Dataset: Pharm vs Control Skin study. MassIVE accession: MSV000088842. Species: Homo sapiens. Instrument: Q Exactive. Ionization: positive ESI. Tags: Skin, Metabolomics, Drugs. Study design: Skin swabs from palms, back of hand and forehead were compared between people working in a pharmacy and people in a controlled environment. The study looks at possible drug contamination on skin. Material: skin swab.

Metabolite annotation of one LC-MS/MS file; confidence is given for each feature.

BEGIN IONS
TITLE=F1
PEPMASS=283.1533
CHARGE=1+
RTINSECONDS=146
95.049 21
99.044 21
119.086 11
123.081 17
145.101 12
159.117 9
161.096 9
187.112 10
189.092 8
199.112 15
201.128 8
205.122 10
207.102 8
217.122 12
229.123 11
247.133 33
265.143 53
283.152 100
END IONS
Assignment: Main product ions: 265.143 C15H21O4+, 247.133 C15H19O3+, 199.112 C14H15O+, 123.081 C8H11O+. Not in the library, but it fragments like 14-Hydroxy-Parthenolide (C=C1C(=O)OC2C1CCC(CO)=CCCC1(C)OC21) offset by +18.0106 = +H2O. Ion formula C15H23O5+. The link is tentative.

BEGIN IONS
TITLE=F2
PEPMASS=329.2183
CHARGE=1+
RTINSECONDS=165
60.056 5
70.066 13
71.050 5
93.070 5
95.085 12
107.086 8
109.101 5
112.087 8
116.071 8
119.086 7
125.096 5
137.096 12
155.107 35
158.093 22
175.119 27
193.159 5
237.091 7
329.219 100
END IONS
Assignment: Peaks explained: 175.119 C6H15N4O2+, 158.093 C6H12N3O2+, 155.107 C9H15O2+, 70.066 C4H8N+. C15H29N4O4+; most likely C15H28N4O4 as [M+H]+. No structure assigned. Likely class: Carboxylic acids and derivatives. Confidence 0.96.

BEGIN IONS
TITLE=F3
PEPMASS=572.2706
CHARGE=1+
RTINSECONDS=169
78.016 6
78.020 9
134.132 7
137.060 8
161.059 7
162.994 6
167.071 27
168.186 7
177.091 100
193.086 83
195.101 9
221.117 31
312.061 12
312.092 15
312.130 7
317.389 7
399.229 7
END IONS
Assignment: Peaks explained: 221.117 C13H17O3+, 193.086 C11H13O3+, 177.091 C11H13O2+, 167.071 C9H11O3+, 161.059 C10H9O2+, 137.060 C8H9O2+. C27H42NO12+; most likely C27H38O12 as [M+NH4]+. No structure assigned. Confidence 0.96.
